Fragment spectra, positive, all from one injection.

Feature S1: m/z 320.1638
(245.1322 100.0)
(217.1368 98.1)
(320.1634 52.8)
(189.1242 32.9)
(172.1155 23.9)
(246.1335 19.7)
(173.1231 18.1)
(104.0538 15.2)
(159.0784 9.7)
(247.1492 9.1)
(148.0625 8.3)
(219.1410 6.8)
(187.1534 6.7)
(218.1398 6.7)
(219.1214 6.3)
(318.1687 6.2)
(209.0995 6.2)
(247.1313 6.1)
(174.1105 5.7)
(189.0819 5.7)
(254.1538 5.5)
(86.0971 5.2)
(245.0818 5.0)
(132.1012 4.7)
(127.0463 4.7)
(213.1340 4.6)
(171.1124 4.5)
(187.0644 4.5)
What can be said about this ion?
Ion C13H26N3O4S+, likely [M+H]+ of C13H25N3O4S; structure open. Estimated probability 0.95. RT = 1.4 min.
Peaks: 86.0971 C5H12N+; 104.0538 C4H10NS+; 132.1012 C6H14NO2+ (C7H12N2O2S lost); 171.1124 C8H15N2O2+ (C5H11NO2S lost); 172.1155 C9H18NS+ (C4H8N2O4 lost); 174.1105 C8H16NO3+ (C5H10N2OS lost); 187.1534 C11H23S+ (C2H3N3O4 lost); 189.1242 C8H17N2O3+ (C5H9NOS lost); 209.0995 C12H17OS+ (CH9N3O3 lost); 217.1368 C10H21N2OS+ (C3H5NO3 lost); 245.0818 C11H17O4S+ (C2H9N3 lost); 245.1322 C11H21N2O2S+ (C2H5NO2 lost); 247.1492 C11H23N2O2S+ (C2H3NO2 lost); 254.1538 C9H24N3O3S+ (C4H2O lost); 320.1634 C13H26N3O4S+ (precursor)
Candidates for C13H25N3O4S [M+H]+, with the chance of each: 12% Met-Leu-Gly, CSCCC(N)C(=O)NC(CC(C)C)C(=O)NCC(=O)O; 11% Met-Ile-Gly, CCC(C)C(NC(=O)C(N)CCSC)C(=O)NCC(=O)O; 77% none of these

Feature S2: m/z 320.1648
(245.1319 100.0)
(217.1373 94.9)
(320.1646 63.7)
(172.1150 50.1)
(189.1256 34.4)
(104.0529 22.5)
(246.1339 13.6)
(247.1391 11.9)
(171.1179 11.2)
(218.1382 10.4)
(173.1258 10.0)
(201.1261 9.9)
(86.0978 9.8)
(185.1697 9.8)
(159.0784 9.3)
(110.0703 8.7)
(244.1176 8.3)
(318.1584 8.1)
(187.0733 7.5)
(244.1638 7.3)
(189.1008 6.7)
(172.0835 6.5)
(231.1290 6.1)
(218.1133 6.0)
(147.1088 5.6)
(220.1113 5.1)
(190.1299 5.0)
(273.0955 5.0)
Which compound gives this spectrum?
Ion C13H26N3O4S+, likely [M+H]+ of C13H25N3O4S; structure open. Estimated probability 0.97. RT = 1.4 min.
Peaks: 86.0978 C5H12N+; 104.0529 C4H10NS+; 110.0703 C5H8N3+; 172.1150 C9H18NS+ (C4H8N2O4 lost); 187.0733 C7H11N2O4+ (C6H15NS lost); 189.1008 C11H13N2O+ (C2H13NO3S lost); 217.1373 C10H21N2OS+ (C3H5NO3 lost); 218.1133 C8H16N3O4+ (C5H10S lost); 220.1113 C8H18N3O2S+ (C5H8O2 lost); 244.1638 C11H22N3O3+ (C2H4OS lost); 245.1319 C11H21N2O2S+ (C2H5NO2 lost)
Candidates for C13H25N3O4S [M+H]+, with the chance of each: 12% Met-Leu-Gly, CSCCC(N)C(=O)NC(CC(C)C)C(=O)NCC(=O)O; 11% Met-Ile-Gly, CCC(C)C(NC(=O)C(N)CCSC)C(=O)NCC(=O)O; 77% none of these

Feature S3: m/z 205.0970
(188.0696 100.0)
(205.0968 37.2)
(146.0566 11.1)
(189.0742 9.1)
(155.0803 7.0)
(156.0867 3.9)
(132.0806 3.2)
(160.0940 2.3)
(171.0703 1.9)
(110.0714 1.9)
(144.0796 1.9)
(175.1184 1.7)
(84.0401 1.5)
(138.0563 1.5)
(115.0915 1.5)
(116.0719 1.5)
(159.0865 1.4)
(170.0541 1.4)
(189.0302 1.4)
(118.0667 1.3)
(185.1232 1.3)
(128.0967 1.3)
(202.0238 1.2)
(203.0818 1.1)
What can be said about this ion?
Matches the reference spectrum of Tryptophan. Formula C11H12N2O2, ion [M+H]+, structure NC(Cc1c[nH]c2ccccc12)C(=O)O. The isomer O=C(O)CNCc1c[nH]c2ccccc12 fits about as well. RT = 1.5 min.
Peaks: 118.0667 C8H8N+ (C3H5NO2 lost); 132.0806 C9H10N+ (C2H3NO2 lost); 144.0796 C10H10N+ (CH3NO2 lost); 188.0696 C11H10NO2+ (NH3 lost); 205.0968 C11H13N2O2+ (precursor)

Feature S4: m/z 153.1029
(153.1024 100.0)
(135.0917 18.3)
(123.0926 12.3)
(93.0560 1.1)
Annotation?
Ion C8H13N2O+, likely [M+H]+ of C8H12N2O; structure open. Estimated probability 0.95. RT = 1.8 min.
Peaks: 123.0926 C7H11N2+ (CH2O lost); 135.0917 C8H11N2+ (H2O lost); 153.1024 C8H13N2O+ (precursor)
Candidates for C8H12N2O [M+H]+, with the chance of each: 30% 2-(3,6-dimethylpyrazin-2-yl)ethanol, Cc1cnc(C)c(CCO)n1; 7% 2-(5,6-dimethylpyrazin-2-yl)ethanol, Cc1ncc(CCO)nc1C; 6% Cc1cnc(CCO)c(C)n1 (in silico); 57% none of these

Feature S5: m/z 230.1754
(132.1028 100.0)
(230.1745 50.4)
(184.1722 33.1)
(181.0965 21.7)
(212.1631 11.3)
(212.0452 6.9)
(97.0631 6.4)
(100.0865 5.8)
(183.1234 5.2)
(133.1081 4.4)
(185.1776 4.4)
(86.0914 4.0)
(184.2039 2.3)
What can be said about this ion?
Ion C12H24NO3+, likely [M+H]+ of C12H23NO3; structure open. Estimated probability 0.97. RT = 4.2 min.
Peaks: 97.0631 C6H9O+ (C6H15NO2 lost); 132.1028 C6H14NO2+ (C6H10O lost); 212.1631 C12H22NO2+ (H2O lost); 230.1745 C12H24NO3+ (precursor)

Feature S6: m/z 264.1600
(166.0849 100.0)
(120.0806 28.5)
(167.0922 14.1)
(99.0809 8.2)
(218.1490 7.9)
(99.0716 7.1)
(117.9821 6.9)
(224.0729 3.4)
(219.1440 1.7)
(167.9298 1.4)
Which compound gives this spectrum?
C15H21NO3, [M+H]+: Phe-C6:0 or an isomer (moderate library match). CCCCCC(=O)NC(Cc1ccccc1)C(=O)O. RT = 4.3 min.
Peaks: 99.0809 C6H11O+ (C9H11NO2 lost); 120.0806 C8H10N+ (C7H12O3 lost); 166.0849 C9H12NO2+ (C6H10O lost)

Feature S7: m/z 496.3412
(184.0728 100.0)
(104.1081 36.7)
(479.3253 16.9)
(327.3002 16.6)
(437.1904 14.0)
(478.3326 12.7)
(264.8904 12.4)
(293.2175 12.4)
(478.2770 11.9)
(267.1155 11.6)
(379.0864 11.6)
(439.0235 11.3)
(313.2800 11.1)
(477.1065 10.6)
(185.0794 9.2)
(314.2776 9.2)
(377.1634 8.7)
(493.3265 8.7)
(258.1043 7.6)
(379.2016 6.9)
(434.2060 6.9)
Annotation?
Fragments are those of a lysophosphatidylcholine. Mass fits LPC 16:0, C24H50NO7P, as [M+H]+. Branching and the place of the chain on the backbone are not determined. RT = 5.9 min.
Peaks: 104.1081 C5H14NO+; 184.0728 C5H15NO4P+; 185.0794 C9H13O4+; 478.3326 C24H49NO6P+ (H2O lost)

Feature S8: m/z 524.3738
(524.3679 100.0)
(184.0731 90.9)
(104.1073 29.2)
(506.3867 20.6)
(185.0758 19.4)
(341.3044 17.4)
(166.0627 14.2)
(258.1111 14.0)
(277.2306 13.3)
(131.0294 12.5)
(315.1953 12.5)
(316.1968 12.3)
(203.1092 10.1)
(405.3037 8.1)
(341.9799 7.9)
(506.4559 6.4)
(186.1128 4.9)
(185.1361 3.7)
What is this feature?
Ion formula C26H55NO7P+; adduct and structure open. Estimated probability 0.93. RT = 6.5 min.
Peaks: 104.1073 C5H14NO+; 166.0627 C5H13NO3P+; 184.0731 C5H15NO4P+; 186.1128 C9H16NO3+; 315.1953 C13H32O6P+; 341.3044 C21H41O3+ (C5H14NO4P lost); 405.3037 C25H41O4+ (CH14NO3P lost); 524.3679 C26H55NO7P+ (precursor)

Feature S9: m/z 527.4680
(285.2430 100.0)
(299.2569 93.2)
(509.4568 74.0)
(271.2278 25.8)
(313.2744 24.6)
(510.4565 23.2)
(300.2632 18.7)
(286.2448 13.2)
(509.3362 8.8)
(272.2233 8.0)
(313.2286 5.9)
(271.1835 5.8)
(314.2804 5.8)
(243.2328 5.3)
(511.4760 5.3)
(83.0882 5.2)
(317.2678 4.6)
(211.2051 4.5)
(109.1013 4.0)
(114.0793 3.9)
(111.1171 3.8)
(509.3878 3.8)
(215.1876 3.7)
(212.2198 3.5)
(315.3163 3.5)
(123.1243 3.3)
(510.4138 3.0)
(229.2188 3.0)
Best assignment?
Tentative composition C32H63O5+. RT = 8.7 min.
Peaks: 211.2051 C14H27O+; 243.2328 C15H31O2+; 271.2278 C16H31O3+; 285.2430 C17H33O3+; 299.2569 C18H35O3+; 313.2744 C19H37O3+; 317.2678 C18H37O4+; 509.4568 C32H61O4+ (H2O lost)

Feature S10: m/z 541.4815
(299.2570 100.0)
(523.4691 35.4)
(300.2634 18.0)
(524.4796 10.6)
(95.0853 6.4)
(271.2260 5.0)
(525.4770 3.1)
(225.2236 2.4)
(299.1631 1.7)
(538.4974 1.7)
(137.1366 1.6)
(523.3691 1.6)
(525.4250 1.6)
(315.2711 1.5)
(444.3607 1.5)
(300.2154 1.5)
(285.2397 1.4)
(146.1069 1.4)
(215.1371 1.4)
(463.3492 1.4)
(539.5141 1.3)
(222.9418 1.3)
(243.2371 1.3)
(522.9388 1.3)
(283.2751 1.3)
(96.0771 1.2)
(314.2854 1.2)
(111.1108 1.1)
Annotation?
Ion C33H65O5+, likely [M+H]+ of C33H64O5; structure open. Estimated probability 0.97. RT = 8.9 min.
Peaks: 95.0853 C7H11+; 271.2260 C16H31O3+; 299.2570 C18H35O3+; 523.4691 C33H63O4+ (H2O lost)

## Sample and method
Sample origin: Staphylococcus saprophyticus
Instrument: maXis
Preparation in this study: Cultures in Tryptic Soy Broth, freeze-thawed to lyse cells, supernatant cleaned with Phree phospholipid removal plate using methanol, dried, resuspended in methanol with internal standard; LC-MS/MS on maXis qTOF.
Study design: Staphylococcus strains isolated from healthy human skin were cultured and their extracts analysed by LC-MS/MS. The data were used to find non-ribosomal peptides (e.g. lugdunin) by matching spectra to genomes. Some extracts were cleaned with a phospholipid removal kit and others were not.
Medium: Tryptic Soy Broth
Material: bacterial culture supernatant extract
Extract: methanol
Setting: healthy human skin isolate
Data set: Staphylococcus healthy skin isolates
MassIVE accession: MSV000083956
